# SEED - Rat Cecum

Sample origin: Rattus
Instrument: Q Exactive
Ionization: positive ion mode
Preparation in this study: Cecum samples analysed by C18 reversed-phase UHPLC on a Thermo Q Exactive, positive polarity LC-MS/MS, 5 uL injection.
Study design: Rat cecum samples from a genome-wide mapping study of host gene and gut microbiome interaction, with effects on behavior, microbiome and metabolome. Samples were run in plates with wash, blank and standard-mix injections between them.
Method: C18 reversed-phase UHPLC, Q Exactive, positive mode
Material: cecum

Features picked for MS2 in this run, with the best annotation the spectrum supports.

spec = Spectrum(id="F1", precursor_mz=281.1167, charge="1+", rt_seconds=253, mz=[107.049, 133.065, 134.068, 149.060, 245.096, 263.106, 281.117], intensity=[6, 100, 5, 10, 8, 19, 22], label=["C7H7O+", "C9H9O+", "", "C9H9O2+", "C18H13O+ loss of 2 H2O", "C18H15O2+ loss of H2O", "precursor"])
Call: Ion formula C18H17O3+; adduct and structure open.
Candidates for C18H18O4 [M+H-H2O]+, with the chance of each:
  Enterolactone, O=C1OCC(Cc2cccc(O)c2)C1Cc1cccc(O)c1: 30%
  none of these: 70%

spec = Spectrum(id="F2", precursor_mz=315.2318, charge="1+", rt_seconds=286, mz=[81.070, 85.065, 95.086, 105.070, 107.086, 109.101, 119.086, 121.101, 133.102, 143.086, 145.101, 147.117, 149.133, 159.117, 171.117, 185.133, 187.148, 241.158, 255.212, 273.221, 297.220, 315.232], intensity=[4, 6, 14, 6, 5, 9, 12, 7, 9, 4, 5, 5, 4, 11, 5, 6, 4, 4, 23, 16, 31, 100], label=["C6H9+", "C5H9O+", "C7H11+", "C8H9+", "C8H11+", "C8H13+", "C9H11+", "C9H13+", "C10H13+", "C11H11+", "C11H13+", "C11H15+", "C11H17+", "C12H15+", "C13H15+", "C14H17+", "C14H19+", "C17H21O+ loss of C4H10O", "C19H27+ loss of C2H4O2", "C19H29O+ loss of C2H2O", "C21H29O+ loss of H2O", "precursor"])
Call: Ion formula C21H31O2+; adduct and structure open.
Candidates, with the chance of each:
  5beta-pregn-11-ene-3,20-dione, CC(=O)C1CCC2C3CCC4CC(=O)CCC4(C)C3C=CC12C as [M+H]+: 37%
  5beta-dihydrodeoxycorticosterone, CC12CCC(=O)CC1CCC1C2CCC2(C)C(C(=O)CO)CCC12 as [M+H-H2O]+: 4%
  none of these: 59%

spec = Spectrum(id="F3", precursor_mz=297.2206, charge="1+", rt_seconds=287, mz=[85.065, 95.086, 107.085, 109.101, 119.085, 121.101, 145.101, 157.101, 159.117, 169.101, 171.117, 173.132, 183.117, 197.132, 223.148, 232.929, 239.180, 241.159, 253.195, 255.210, 279.211, 297.221], intensity=[14, 11, 8, 9, 8, 10, 8, 6, 9, 6, 14, 6, 11, 7, 10, 9, 8, 7, 8, 6, 14, 100], label=["C5H9O+", "C7H11+", "C8H11+", "C8H13+", "C9H11+", "C9H13+", "C11H13+", "C12H13+", "C12H15+", "C13H13+", "C13H15+", "C13H17+", "C14H15+", "C15H17+", "C17H19+ loss of C4H10O", "", "C18H23+ loss of C3H6O", "C17H21O+ loss of C4H8", "C19H25+ loss of C2H4O", "C19H27+ loss of C2H2O", "C21H27+ loss of H2O", "precursor"])
Call: Ion formula C21H29O+; adduct and structure open.

spec = Spectrum(id="F4", precursor_mz=190.1589, charge="1+", rt_seconds=287, mz=[93.070, 95.086, 105.070, 107.085, 119.085, 131.086, 148.112, 149.024, 190.159], intensity=[4, 5, 6, 6, 9, 5, 19, 16, 100], label=["C7H9+ loss of C6H11N", "C7H11+ loss of C6H9N", "C8H9+ loss of C5H11N", "C8H11+ loss of C5H9N", "C9H11+ loss of C4H9N", "C10H11+ loss of C3H9N", "C10H14N+ loss of C3H6", "", "precursor"])
Call: Ion formula C13H20N+; adduct and structure open.

spec = Spectrum(id="F5", precursor_mz=317.2471, charge="1+", rt_seconds=297, mz=[81.070, 93.070, 95.086, 105.070, 107.085, 109.101, 121.101, 123.116, 133.101, 135.117, 147.117, 149.132, 159.117, 161.133, 163.148, 175.148, 177.164, 189.164, 203.180, 257.226, 299.237, 317.248], intensity=[23, 6, 26, 6, 32, 19, 18, 8, 16, 25, 10, 51, 10, 8, 6, 8, 7, 9, 7, 9, 21, 100], label=["C6H9+", "C7H9+", "C7H11+", "C8H9+", "C8H11+", "C8H13+", "C9H13+", "C9H15+", "C10H13+", "C10H15+", "C11H15+", "C11H17+", "C12H15+", "C12H17+", "C12H19+", "C13H19+", "C13H21+", "C14H21+", "C15H23+", "C19H29+ loss of C2H4O2", "C21H31O+ loss of H2O", "precursor"])
Call: Ion formula C21H33O2+; adduct and structure open.

spec = Spectrum(id="F6", precursor_mz=297.2204, charge="1+", rt_seconds=302, mz=[85.065, 95.085, 107.085, 119.085, 131.086, 145.101, 157.101, 159.117, 171.116, 183.117, 185.132, 189.127, 197.132, 209.132, 223.148, 227.142, 232.928, 239.179, 241.158, 253.195, 279.210, 297.221], intensity=[68, 13, 7, 8, 7, 6, 7, 13, 12, 10, 7, 8, 11, 10, 19, 11, 9, 7, 20, 12, 21, 100], label=["C5H9O+", "C7H11+", "C8H11+", "C9H11+", "C10H11+", "C11H13+", "C12H13+", "C12H15+", "C13H15+", "C14H15+", "C14H17+", "C13H17O+", "C15H17+", "C16H17+ loss of C5H12O", "C17H19+ loss of C4H10O", "C16H19O+ loss of C5H10", "", "C18H23+ loss of C3H6O", "C17H21O+ loss of C4H8", "C19H25+ loss of C2H4O", "C21H27+ loss of H2O", "precursor"])
Call: Ion formula C21H29O+; adduct and structure open.

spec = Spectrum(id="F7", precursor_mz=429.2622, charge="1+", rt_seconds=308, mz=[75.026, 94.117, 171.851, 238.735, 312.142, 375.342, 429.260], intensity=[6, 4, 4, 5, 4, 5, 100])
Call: Not annotated.

spec = Spectrum(id="F8", precursor_mz=189.1636, charge="1+", rt_seconds=314, mz=[81.070, 93.070, 95.086, 105.070, 107.086, 133.101, 147.117, 149.023, 161.132, 189.164], intensity=[8, 7, 32, 9, 14, 28, 24, 29, 11, 100], label=["C6H9+", "C7H9+ loss of C7H12", "C7H11+ loss of C7H10", "C8H9+ loss of C6H12", "C8H11+ loss of C6H10", "C10H13+ loss of C4H8", "C11H15+ loss of C3H6", "", "C12H17+ loss of C2H4", "precursor"])
Call: Ion formula C14H21+; adduct and structure open.

spec = Spectrum(id="F9", precursor_mz=149.1324, charge="1+", rt_seconds=318, mz=[55.055, 69.070, 79.054, 81.070, 93.070, 94.073, 107.085, 121.028, 121.101, 149.132], intensity=[4, 10, 10, 25, 67, 3, 48, 3, 22, 100], label=["C4H7+ loss of C7H10", "C5H9+ loss of C6H8", "C6H7+ loss of C5H10", "C6H9+ loss of C5H8", "C7H9+ loss of C4H8", "", "C8H11+ loss of C3H6", "", "C9H13+ loss of C2H4", "precursor"])
Call: Ion formula C11H17+; adduct and structure open.

spec = Spectrum(id="F10", precursor_mz=243.2104, charge="1+", rt_seconds=320, mz=[67.055, 81.070, 93.070, 95.086, 105.070, 107.085, 109.101, 121.101, 133.101, 135.117, 147.117, 149.133, 161.133, 173.133, 185.199, 187.148, 243.210], intensity=[3, 5, 12, 15, 3, 4, 6, 11, 5, 15, 17, 5, 11, 4, 3, 14, 100], label=["C5H7+", "C6H9+", "C7H9+", "C7H11+", "C8H9+", "C8H11+", "C8H13+", "C9H13+", "C10H13+", "C10H15+", "C11H15+ loss of C7H12", "C11H17+ loss of C7H10", "C12H17+ loss of C6H10", "C13H17+ loss of C5H10", "", "C14H19+ loss of C4H8", "precursor"])
Call: Ion formula C18H27+; adduct and structure open.

spec = Spectrum(id="F11", precursor_mz=175.1478, charge="1+", rt_seconds=321, mz=[81.070, 91.054, 92.900, 93.070, 95.085, 98.984, 105.070, 107.086, 119.085, 120.088, 133.101, 133.927, 147.082, 147.117, 147.846, 151.938, 175.148], intensity=[18, 6, 6, 12, 15, 4, 19, 3, 34, 4, 28, 8, 4, 15, 3, 21, 100], label=["C6H9+ loss of C7H10", "C7H7+ loss of C6H12", "", "C7H9+ loss of C6H10", "C7H11+ loss of C6H8", "", "C8H9+ loss of C5H10", "C8H11+ loss of C5H8", "C9H11+ loss of C4H8", "", "C10H13+ loss of C3H6", "", "", "C11H15+ loss of C2H4", "", "", "precursor"])
Call: Ion formula C13H19+; adduct and structure open.

spec = Spectrum(id="F12", precursor_mz=161.1323, charge="1+", rt_seconds=323, mz=[81.070, 91.054, 93.070, 105.070, 119.086, 119.957, 120.089, 133.101, 161.132], intensity=[11, 6, 5, 48, 54, 10, 5, 29, 100], label=["C6H9+ loss of C6H8", "C7H7+ loss of C5H10", "C7H9+ loss of C5H8", "C8H9+ loss of C4H8", "C9H11+ loss of C3H6", "", "", "C10H13+ loss of C2H4", "precursor"])
Call: Ion formula C12H17+; adduct and structure open.

spec = Spectrum(id="F13", precursor_mz=189.1636, charge="1+", rt_seconds=329, mz=[54.053, 62.057, 82.885, 95.086, 105.070, 107.085, 111.969, 119.085, 133.101, 147.117, 149.023, 189.164], intensity=[7, 6, 6, 11, 17, 15, 8, 18, 48, 16, 31, 100], label=["", "", "", "C7H11+ loss of C7H10", "C8H9+ loss of C6H12", "C8H11+ loss of C6H10", "", "C9H11+ loss of C5H10", "C10H13+ loss of C4H8", "C11H15+ loss of C3H6", "", "precursor"])
Call: Ion formula C14H21+; adduct and structure open.
Candidates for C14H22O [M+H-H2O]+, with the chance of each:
  C=C(C)C1CCC2(C)CCC(O)C=C2C1: 5%
  CC1=CC2(C=CC(C)O2)C(C(C)C)CC1: 3%
  7,7-dimethyl-6-methylidenetricyclo[6.2.1.01,5]undecan-3-ol, C=C1C2CC(O)CC23CCC(C3)C1(C)C: 3%
  none of these: 89%

spec = Spectrum(id="F14", precursor_mz=355.2632, charge="1+", rt_seconds=335, mz=[67.055, 81.070, 93.070, 95.086, 105.070, 107.086, 119.086, 120.971, 133.101, 135.118, 145.101, 147.117, 159.117, 161.132, 175.149, 193.120, 199.148, 213.163, 224.866, 324.880, 337.252, 355.263], intensity=[4, 10, 8, 7, 8, 7, 6, 4, 10, 5, 7, 6, 19, 5, 4, 5, 8, 16, 4, 4, 8, 100], label=["C5H7+", "C6H9+", "C7H9+", "C7H11+", "C8H9+", "C8H11+", "C9H11+", "", "C10H13+", "C10H15+", "C11H13+", "C11H15+", "C12H15+", "C12H17+", "C13H19+", "", "C15H19+", "C16H21+", "", "", "C24H33O+ loss of H2O", "precursor"])
Call: Ion formula C24H35O2+; adduct and structure open.

spec = Spectrum(id="F15", precursor_mz=201.1384, charge="1+", rt_seconds=338, mz=[110.078, 128.041, 145.101, 159.117, 186.116, 201.138], intensity=[1, 1, 3, 8, 2, 100], label=["", "", "C11H13+ loss of C2H4N2", "C12H15+ loss of CH2N2", "C12H14N2+•", "precursor"])
Call: Ion C13H17N2+, likely [M+H]+ of C13H16N2; structure open.
Candidates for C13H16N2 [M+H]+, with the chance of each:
  C=NC=NC1=C(C)C=CCC=CC=CC1: 27%
  CC1=CC=C2N=C(C)C=CC(=N1)C2(C)C: 16%
  3-ethyl-2,4-dimethyl-5-(1H-pyrrol-2-ylmethylidene)pyrrole, CCC1=C(C)C(=Cc2ccc[nH]2)N=C1C: 3%
  none of these: 54%

spec = Spectrum(id="F16", precursor_mz=161.1322, charge="1+", rt_seconds=345, mz=[67.054, 69.070, 79.054, 81.070, 91.054, 93.070, 95.085, 105.070, 107.086, 119.085, 120.088, 133.101, 161.132], intensity=[5, 4, 3, 15, 15, 11, 3, 44, 3, 52, 3, 31, 100], label=["C5H7+ loss of C7H10", "C5H9+ loss of C7H8", "C6H7+ loss of C6H10", "C6H9+ loss of C6H8", "C7H7+ loss of C5H10", "C7H9+ loss of C5H8", "C7H11+ loss of C5H6", "C8H9+ loss of C4H8", "C8H11+ loss of C4H6", "C9H11+ loss of C3H6", "", "C10H13+ loss of C2H4", "precursor"])
Call: Ion formula C12H17+; adduct and structure open.

spec = Spectrum(id="F17", precursor_mz=176.1434, charge="1+", rt_seconds=356, mz=[62.920, 81.070, 93.070, 95.085, 107.086, 119.085, 121.101, 133.101, 134.096, 135.117, 176.143], intensity=[2, 4, 9, 6, 12, 3, 14, 2, 12, 3, 100], label=["", "C6H9+ loss of C6H9N", "C7H9+ loss of C5H9N", "C7H11+ loss of C5H7N", "C8H11+ loss of C4H7N", "C9H11+ loss of C3H7N", "C9H13+ loss of C3H5N", "C10H13+ loss of C2H5N", "C9H12N+ loss of C3H6", "C10H15+ loss of C2H3N", "precursor"])
Call: Ion formula C12H18N+; adduct and structure open.

spec = Spectrum(id="F18", precursor_mz=201.1384, charge="1+", rt_seconds=362, mz=[52.977, 53.063, 107.086, 131.085, 145.101, 153.807, 157.091, 159.117, 172.099, 173.133, 201.138], intensity=[1, 1, 1, 2, 6, 1, 1, 9, 2, 3, 100], label=["", "", "C8H11+ loss of C5H6N2", "C10H11+ loss of C3H6N2", "C11H13+ loss of C2H4N2", "", "", "C12H15+ loss of CH2N2", "C11H12N2+•", "", "precursor"])
Call: Ion C13H17N2+, likely [M+H]+ of C13H16N2; structure open.

spec = Spectrum(id="F19", precursor_mz=189.1636, charge="1+", rt_seconds=363, mz=[88.098, 105.070, 119.085, 133.101, 147.117, 148.087, 149.023, 189.163], intensity=[11, 16, 20, 43, 23, 13, 26, 100], label=["", "C8H9+ loss of C6H12", "C9H11+ loss of C5H10", "C10H13+ loss of C4H8", "C11H15+ loss of C3H6", "", "", "precursor"])
Call: Ion formula C14H21+; adduct and structure open.
Candidates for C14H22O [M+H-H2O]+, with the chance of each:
  C=C(C)C1CCC2(C)CCC(O)C=C2C1: 5%
  CC1=CC2(C=CC(C)O2)C(C(C)C)CC1: 3%
  7,7-dimethyl-6-methylidenetricyclo[6.2.1.01,5]undecan-3-ol, C=C1C2CC(O)CC23CCC(C3)C1(C)C: 3%
  none of these: 89%

spec = Spectrum(id="F20", precursor_mz=176.1432, charge="1+", rt_seconds=372, mz=[50.989, 53.041, 95.086, 119.085, 121.102, 133.101, 134.097, 134.105, 135.045, 176.143], intensity=[2, 2, 5, 4, 5, 4, 14, 2, 4, 100], label=["", "", "C7H11+ loss of C5H7N", "C9H11+ loss of C3H7N", "C9H13+ loss of C3H5N", "C10H13+ loss of C2H5N", "C9H12N+ loss of C3H6", "", "", "precursor"])
Call: Ion formula C12H18N+; adduct and structure open.
